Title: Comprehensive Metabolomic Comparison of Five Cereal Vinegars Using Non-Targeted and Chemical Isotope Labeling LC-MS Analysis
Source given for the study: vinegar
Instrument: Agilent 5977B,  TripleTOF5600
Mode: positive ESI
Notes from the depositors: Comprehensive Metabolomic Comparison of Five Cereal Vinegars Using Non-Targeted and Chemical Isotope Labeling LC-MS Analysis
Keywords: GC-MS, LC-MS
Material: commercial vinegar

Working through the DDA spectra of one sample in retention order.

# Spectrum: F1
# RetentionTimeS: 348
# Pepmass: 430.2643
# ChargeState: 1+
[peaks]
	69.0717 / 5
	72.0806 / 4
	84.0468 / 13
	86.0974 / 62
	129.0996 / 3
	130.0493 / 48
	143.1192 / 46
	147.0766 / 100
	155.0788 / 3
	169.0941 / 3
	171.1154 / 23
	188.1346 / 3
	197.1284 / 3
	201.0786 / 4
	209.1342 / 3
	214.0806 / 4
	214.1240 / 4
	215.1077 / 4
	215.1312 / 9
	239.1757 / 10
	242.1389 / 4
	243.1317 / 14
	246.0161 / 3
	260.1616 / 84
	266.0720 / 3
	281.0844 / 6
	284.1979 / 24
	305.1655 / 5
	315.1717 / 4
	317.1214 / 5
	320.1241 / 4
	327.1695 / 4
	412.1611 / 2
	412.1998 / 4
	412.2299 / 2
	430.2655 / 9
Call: Ion C19H36N5O6+, likely [M+H]+ of C19H35N5O6; structure open. Likely class: Polypeptides.
Ranked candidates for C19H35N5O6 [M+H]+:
- 9% CC(C)CC(NC(=O)C(NC(=O)C(C)N)C(C)C)C(=O)NC(CCC(N)=O)C(=O)O (in silico)
- 3% CCC(C)C(NC(=O)C(NC(=O)C(C)N)C(C)C)C(=O)NC(CCC(N)=O)C(=O)O (in silico)
- 88% not listed
Peaks:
- 72.0806 C4H10N+
- 86.0974 C5H12N+
- 130.0493 C5H8NO3+
- 147.0766 C5H11N2O3+
- 215.1077 C14H15O2+
- 239.1757 C13H23N2O2+
- 243.1317 C6H19N4O6+
- 260.1616 C11H22N3O4+
- 284.1979 C14H26N3O3+
- 315.1717 C18H23N2O3+
- 430.2655 C19H36N5O6+ precursor

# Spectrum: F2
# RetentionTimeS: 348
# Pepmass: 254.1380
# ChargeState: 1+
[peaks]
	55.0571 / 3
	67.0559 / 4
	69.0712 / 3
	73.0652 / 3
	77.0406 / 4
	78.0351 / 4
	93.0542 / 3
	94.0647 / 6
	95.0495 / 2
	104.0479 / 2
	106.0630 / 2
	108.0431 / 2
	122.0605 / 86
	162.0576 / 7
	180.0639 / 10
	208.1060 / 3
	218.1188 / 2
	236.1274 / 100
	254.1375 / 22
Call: Ion C13H20NO4+, likely [M+H]+ of C13H19NO4; structure open.
Peaks:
- 94.0647 C6H8N+
- 122.0605 C7H8NO+
- 236.1274 C13H18NO3+
- 254.1375 C13H20NO4+ precursor

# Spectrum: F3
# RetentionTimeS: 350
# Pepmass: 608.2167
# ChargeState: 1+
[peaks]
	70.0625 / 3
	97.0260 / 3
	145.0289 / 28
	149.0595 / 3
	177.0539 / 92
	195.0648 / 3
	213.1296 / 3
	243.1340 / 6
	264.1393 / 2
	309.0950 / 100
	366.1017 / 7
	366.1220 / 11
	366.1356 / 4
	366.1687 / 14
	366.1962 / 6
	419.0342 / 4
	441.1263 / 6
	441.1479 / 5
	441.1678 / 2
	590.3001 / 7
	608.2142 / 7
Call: Ion C25H38NO16+, likely [M+NH4]+ of C25H34O16; structure open.
Ranked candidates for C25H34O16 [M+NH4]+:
- 5% COc1cc(C=CC(=O)OCC2OC(OC3C(O)COC(OC(CO)C(O)C(O)C=O)C3O)C(O)C2O)ccc1O
- 5% COc1cc(C=CC(=O)OCC2OC(OC3C(O)COC(OC4COC(O)C(O)C4O)C3O)C(O)C2O)ccc1O
- 90% not listed
Peaks:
- 145.0289 C9H5O2+
- 177.0539 C10H9O3+
- 309.0950 C15H17O7+
- 366.1017 C13H20NO11+
- 366.1220 C10H24NO13+
- 366.1687 C22H24NO4+
- 441.1263 C16H25O14+
- 608.2142 C25H38NO16+ precursor

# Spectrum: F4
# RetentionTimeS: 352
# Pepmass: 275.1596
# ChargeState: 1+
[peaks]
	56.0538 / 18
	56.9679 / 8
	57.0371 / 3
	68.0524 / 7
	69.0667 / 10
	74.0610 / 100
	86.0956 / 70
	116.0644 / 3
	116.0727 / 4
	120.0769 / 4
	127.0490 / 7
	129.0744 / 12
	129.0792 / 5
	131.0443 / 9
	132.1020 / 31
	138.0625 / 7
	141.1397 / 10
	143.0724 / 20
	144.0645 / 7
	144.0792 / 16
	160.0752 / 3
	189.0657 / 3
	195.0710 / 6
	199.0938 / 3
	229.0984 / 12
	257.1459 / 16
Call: Ion C12H23N2O5+, likely [M+H]+ of C12H22N2O5; structure open.
Peaks:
- 74.0610 C3H8NO+
- 86.0956 C5H12N+
- 131.0443 C4H7N2O3+
- 132.1020 C6H14NO2+
- 141.1397 C8H17N2+
- 143.0724 C10H9N+•
- 144.0645 C6H10NO3+

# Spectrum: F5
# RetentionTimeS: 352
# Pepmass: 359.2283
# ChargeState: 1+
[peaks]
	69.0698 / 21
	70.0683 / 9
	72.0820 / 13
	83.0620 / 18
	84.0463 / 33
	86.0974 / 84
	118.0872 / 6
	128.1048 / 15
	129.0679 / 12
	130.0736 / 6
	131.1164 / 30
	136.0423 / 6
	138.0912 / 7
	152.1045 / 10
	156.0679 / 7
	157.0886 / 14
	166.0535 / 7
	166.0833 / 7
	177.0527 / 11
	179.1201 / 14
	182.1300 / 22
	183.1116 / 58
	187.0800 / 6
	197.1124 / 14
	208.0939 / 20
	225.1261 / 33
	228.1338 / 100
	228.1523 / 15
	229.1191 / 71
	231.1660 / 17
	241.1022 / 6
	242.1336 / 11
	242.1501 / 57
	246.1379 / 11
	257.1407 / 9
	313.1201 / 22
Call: Ion C16H31N4O5+, likely [M+H]+ of C16H30N4O5; structure open.
Ranked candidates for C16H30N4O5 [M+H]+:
- 18% Ile-Gln-Val, CCC(C)C(N)C(=O)NC(CCC(N)=O)C(=O)NC(C(=O)O)C(C)C
- 9% Leu-Gln-Val, CC(C)CC(N)C(=O)NC(CCC(N)=O)C(=O)NC(C(=O)O)C(C)C
- 73% not listed
Peaks:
- 69.0698 C5H9+
- 86.0974 C5H12N+
- 118.0872 C5H12NO2+
- 138.0912 C8H12NO+
- 157.0886 C11H11N+•
- 166.0833 C4H12N3O4+
- 177.0527 C8H7N3O2+•
- 197.1124 C6H17N2O5+
- 208.0939 C6H14N3O5+
- 225.1261 C14H15N3+•
- 228.1338 C10H18N3O3+
- 229.1191 C10H17N2O4+
- 242.1501 C11H20N3O3+
- 246.1379 C14H18N2O2+•
- 257.1407 C14H17N4O+

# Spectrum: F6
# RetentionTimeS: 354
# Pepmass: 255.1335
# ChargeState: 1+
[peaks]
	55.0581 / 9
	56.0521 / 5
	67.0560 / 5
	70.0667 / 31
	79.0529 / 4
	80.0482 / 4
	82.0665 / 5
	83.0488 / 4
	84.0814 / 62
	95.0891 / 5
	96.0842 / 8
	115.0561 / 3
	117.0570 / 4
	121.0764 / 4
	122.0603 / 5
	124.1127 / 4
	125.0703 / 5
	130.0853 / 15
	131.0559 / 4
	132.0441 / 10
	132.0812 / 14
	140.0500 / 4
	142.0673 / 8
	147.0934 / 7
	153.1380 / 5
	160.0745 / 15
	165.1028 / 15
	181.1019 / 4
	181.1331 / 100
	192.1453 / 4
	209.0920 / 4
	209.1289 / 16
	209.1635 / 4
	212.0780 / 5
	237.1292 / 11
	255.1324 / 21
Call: Ion C12H19N2O4+, likely [M+H]+ of C12H18N2O4; structure open. Likely class: Carboxylic acids and derivatives.
Peaks:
- 83.0488 C5H7O+
- 84.0814 C5H10N+
- 121.0764 C7H9N2+
- 122.0603 C7H8NO+
- 125.0703 C6H9N2O+
- 130.0853 C6H12NO2+
- 132.0441 C8H6NO+
- 132.0812 C9H10N+
- 153.1380 C9H17N2+
- 165.1028 C9H13N2O+
- 181.1331 C10H17N2O+
- 209.0920 C10H13N2O3+
- 209.1289 C11H17N2O2+
- 255.1324 C12H19N2O4+ precursor

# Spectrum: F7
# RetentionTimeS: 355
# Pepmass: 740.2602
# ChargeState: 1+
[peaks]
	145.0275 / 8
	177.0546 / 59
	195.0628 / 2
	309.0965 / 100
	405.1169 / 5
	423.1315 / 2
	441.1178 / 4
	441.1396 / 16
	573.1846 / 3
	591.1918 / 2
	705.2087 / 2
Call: Ion C30H46NO20+, likely [M+NH4]+ of C30H42O20; structure open. Likely class: Cinnamic acids and derivatives.
Ranked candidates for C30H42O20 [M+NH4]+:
- 14% COc1cc(C=CC(=O)OCC2OC(OC3C(OC4OCC(O)C(O)C4O)COC(OC(CO)C(O)C(O)C=O)C3O)C(O)C2O)ccc1O
- 13% COc1cc(C=CC(=O)OCC2OC(OC3C(O)COC(OC4COC(O)C(O)C4O)C3O)C(OC3OCC(O)C(O)C3O)C2O)ccc1O
- 7% COc1cc(C=CC(=O)OCC2OC(OC3C(O)COC(OC4COC(OC5COC(O)C(O)C5O)C(O)C4O)C3O)C(O)C2O)ccc1O
- 3% COc1cc(C=CC(=O)OCC2OC(OC3C(OC4OCC(OC5OCC(O)C(O)C5O)C(O)C4O)COC(O)C3O)C(O)C2O)ccc1O
- 63% not listed
Peaks:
- 145.0275 C9H5O2+
- 177.0546 C10H9O3+
- 309.0965 C15H17O7+
- 405.1169 C20H21O9+
- 441.1396 C20H25O11+

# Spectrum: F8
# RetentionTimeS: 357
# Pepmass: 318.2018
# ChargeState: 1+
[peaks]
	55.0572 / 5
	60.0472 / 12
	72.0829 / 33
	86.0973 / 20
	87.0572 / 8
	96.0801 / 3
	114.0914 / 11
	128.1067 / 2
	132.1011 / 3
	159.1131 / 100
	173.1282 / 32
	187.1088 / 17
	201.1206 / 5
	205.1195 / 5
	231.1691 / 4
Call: Ion C14H28N3O5+, likely [M+H]+ of C14H27N3O5; structure open. Likely class: Carboxylic acids and derivatives.
Ranked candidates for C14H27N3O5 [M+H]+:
- 12% Ser-Val-Leu, CC(C)CC(NC(=O)C(NC(=O)C(N)CO)C(C)C)C(=O)O
- 12% Ser-Val-Ile, CCC(C)C(NC(=O)C(NC(=O)C(N)CO)C(C)C)C(=O)O
- 76% not listed
Peaks:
- 86.0973 C5H12N+
- 114.0914 C6H12NO+
- 159.1131 C7H15N2O2+
- 173.1282 C8H17N2O2+
- 187.1088 C8H15N2O3+
- 205.1195 C8H17N2O4+

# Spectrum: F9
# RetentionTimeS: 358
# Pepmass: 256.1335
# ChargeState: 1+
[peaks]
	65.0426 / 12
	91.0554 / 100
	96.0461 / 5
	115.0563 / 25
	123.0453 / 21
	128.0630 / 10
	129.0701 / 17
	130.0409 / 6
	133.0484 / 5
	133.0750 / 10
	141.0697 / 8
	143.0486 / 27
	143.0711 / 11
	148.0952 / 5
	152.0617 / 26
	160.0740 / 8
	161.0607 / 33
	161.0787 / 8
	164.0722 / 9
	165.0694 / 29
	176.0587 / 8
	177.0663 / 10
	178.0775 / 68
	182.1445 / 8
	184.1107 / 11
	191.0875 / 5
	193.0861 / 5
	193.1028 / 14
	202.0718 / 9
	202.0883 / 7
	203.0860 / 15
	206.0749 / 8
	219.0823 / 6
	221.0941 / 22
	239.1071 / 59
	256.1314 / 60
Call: Ion formula C16H18NO2+; adduct and structure open.
Peaks:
- 91.0554 C7H7+
- 123.0453 C7H7O2+
- 129.0701 C10H9+
- 141.0697 C11H9+
- 143.0486 C10H7O+
- 152.0617 C12H8+•
- 161.0607 C10H9O2+
- 165.0694 C13H9+
- 178.0775 C14H10+•
- 203.0860 C16H11+
- 239.1071 C16H15O2+
- 256.1314 C16H18NO2+ precursor

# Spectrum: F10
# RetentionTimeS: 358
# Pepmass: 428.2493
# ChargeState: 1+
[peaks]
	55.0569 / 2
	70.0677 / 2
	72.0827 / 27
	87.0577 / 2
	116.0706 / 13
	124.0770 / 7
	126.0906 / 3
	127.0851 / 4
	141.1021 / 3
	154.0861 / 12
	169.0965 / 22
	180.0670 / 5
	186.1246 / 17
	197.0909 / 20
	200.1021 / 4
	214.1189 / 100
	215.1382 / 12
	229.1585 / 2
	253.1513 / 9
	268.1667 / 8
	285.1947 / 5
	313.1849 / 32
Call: Ion C19H34N5O6+, likely [M+H]+ of C19H33N5O6; structure open. Likely class: Carboxylic acids and derivatives.
Ranked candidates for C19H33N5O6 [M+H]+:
- 10% CC(C)C(N)C(=O)NC(CC(N)=O)C(=O)NC(C(=O)N1CCCC1C(=O)O)C(C)C (in silico)
- 6% CC(C)C(NC(=O)C(N)CC(N)=O)C(=O)NC(C(=O)N1CCCC1C(=O)O)C(C)C (in silico)
- 84% not listed
Peaks:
- 116.0706 C5H10NO2+
- 154.0861 C8H12NO2+
- 169.0965 C8H13N2O2+
- 186.1246 C8H16N3O2+
- 214.1189 C9H16N3O3+
- 215.1382 C10H19N2O3+
- 253.1513 C8H21N4O5+
- 268.1667 C13H22N3O3+

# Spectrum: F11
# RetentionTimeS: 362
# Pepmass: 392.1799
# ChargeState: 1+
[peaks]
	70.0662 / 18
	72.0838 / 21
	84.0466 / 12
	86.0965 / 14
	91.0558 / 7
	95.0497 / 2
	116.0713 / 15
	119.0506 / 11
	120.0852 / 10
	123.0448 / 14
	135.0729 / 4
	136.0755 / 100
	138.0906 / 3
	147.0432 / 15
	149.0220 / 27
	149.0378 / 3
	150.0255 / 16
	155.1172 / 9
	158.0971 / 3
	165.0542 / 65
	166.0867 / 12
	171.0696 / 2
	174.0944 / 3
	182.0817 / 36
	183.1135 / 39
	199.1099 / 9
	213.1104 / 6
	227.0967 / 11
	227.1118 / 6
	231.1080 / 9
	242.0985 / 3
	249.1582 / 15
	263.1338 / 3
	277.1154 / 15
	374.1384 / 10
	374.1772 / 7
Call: Ion formula C19H26N3O6+; adduct and structure open.
Peaks:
- 70.0662 C4H8N+
- 86.0965 C5H12N+
- 116.0713 C5H10NO2+
- 123.0448 C7H7O2+
- 136.0755 C8H10NO+
- 155.1172 C8H15N2O+
- 165.0542 C9H9O3+
- 166.0867 C9H12NO2+
- 182.0817 C9H12NO3+
- 183.1135 C9H15N2O2+
- 249.1582 C14H21N2O2+

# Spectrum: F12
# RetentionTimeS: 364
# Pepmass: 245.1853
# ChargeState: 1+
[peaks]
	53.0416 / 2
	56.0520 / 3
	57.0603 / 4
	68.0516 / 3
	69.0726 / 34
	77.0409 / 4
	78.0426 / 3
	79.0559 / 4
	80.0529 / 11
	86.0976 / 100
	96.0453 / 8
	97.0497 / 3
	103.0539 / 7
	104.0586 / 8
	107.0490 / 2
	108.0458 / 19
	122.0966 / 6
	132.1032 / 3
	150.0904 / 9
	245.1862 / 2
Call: Ion formula C12H25N2O3+; adduct and structure open. Likely class: Carboxylic acids and derivatives. May be an in-source fragment.
Peaks:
- 86.0976 C5H12N+
- 96.0453 C5H6NO+
- 103.0539 C8H7+
- 122.0966 C8H12N+
- 150.0904 C9H12NO+
- 245.1862 C12H25N2O3+ precursor

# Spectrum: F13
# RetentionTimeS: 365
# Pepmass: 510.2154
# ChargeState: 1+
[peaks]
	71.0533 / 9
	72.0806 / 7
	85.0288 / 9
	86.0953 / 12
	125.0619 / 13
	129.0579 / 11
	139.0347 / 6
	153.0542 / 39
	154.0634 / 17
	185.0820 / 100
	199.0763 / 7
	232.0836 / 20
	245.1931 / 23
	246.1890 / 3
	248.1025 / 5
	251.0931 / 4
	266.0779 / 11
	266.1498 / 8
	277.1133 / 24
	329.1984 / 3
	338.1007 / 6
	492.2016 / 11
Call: Ion C21H36NO13+, likely [M+NH4]+ of C21H32O13; structure open.
Ranked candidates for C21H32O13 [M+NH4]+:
- 36% COc1cc(OC2OC(COC3OC(C)C(O)C(O)C3O)C(O)C(O)C2O)cc(OC)c1OC
- 6% COc1cc(OC2OC(CO)C(O)C(O)C2OC2OC(C)C(O)C(O)C2O)cc(OC)c1OC
- 58% not listed
Peaks:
- 85.0288 C4H5O2+
- 153.0542 C8H9O3+
- 154.0634 C8H10O3+•
- 185.0820 C9H13O4+
- 199.0763 C13H11O2+
- 266.0779 C13H14O6+•

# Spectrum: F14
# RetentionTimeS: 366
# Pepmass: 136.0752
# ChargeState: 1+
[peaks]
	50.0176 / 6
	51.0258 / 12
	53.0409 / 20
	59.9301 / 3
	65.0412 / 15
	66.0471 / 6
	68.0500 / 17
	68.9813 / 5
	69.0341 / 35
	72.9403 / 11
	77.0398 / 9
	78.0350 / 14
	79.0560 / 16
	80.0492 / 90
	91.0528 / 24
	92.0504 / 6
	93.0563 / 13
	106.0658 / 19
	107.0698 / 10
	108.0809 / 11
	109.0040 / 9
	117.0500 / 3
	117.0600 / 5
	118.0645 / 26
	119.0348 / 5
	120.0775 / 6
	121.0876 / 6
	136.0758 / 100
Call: Ion formula C8H10NO+; adduct and structure open. May be an in-source fragment.
Peaks:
- 68.0500 C4H6N+
- 69.0341 C4H5O+
- 78.0350 C5H4N+
- 80.0492 C5H6N+
- 92.0504 C6H6N+
- 93.0563 C6H7N+•
- 106.0658 C7H8N+
- 108.0809 C7H10N+
- 118.0645 C8H8N+
- 136.0758 C8H10NO+ precursor

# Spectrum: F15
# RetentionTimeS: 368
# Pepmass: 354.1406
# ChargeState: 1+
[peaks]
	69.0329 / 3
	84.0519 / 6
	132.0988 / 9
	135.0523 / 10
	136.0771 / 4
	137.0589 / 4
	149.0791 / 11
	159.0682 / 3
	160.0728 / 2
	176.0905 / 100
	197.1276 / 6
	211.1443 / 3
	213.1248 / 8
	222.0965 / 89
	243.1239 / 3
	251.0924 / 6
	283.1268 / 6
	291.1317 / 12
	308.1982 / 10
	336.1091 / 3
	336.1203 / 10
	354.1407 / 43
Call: Ion C14H20N5O6+, likely [M+H]+ of C14H19N5O6; structure open. Likely class: Purine nucleosides.
Ranked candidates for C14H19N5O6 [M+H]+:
- 17% CCC(Nc1ncnc2c1ncn2C1OC(CO)C(O)C1O)C(=O)O (in silico)
- 83% not listed
Peaks:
- 137.0589 C8H9O2+
- 197.1276 C10H17N2O2+
- 213.1248 C10H17N2O3+
- 222.0965 C8H16NO6+
- 354.1407 C14H20N5O6+ precursor

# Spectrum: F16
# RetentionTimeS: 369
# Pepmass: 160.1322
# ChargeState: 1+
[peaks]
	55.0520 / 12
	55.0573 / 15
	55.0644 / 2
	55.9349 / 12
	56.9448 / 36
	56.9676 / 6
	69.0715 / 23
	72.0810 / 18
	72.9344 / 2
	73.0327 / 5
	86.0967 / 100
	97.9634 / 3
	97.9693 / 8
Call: Ion formula C8H18NO2+; adduct and structure open. Likely class: Carboxylic acids and derivatives.
Peaks:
- 72.0810 C4H10N+
- 86.0967 C5H12N+

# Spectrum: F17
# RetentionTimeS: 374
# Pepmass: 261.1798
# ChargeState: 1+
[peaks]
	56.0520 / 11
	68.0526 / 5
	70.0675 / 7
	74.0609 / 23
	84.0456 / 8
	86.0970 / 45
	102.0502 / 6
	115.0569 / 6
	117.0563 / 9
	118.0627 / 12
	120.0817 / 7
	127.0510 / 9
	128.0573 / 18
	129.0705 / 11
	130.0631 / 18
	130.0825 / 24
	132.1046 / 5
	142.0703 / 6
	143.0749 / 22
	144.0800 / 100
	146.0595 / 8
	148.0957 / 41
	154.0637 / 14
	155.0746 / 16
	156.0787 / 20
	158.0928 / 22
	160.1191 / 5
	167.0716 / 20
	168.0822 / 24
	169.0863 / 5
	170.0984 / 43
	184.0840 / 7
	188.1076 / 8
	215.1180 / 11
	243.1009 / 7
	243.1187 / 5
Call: Ion C12H25N2O4+, likely [M+H]+ of C12H24N2O4; structure open.
Peaks:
- 74.0609 C3H8NO+
- 84.0456 C4H6NO+
- 86.0970 C5H12N+
- 120.0817 C8H10N+
- 127.0510 C5H7N2O2+
- 129.0705 C10H9+
- 144.0800 C10H10N+

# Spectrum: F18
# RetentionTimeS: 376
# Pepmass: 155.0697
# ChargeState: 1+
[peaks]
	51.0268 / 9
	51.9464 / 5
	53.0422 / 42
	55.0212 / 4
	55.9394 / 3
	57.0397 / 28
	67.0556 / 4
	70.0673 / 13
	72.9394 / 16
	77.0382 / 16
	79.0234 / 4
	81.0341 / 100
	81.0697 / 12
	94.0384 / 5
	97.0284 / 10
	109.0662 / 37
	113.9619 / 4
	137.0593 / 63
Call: Ion C8H11O3+, likely [M+H]+ of C8H10O3; structure open.
Peaks:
- 77.0382 C6H5+
- 81.0341 C5H5O+
- 81.0697 C6H9+
- 97.0284 C5H5O2+
- 137.0593 C8H9O2+
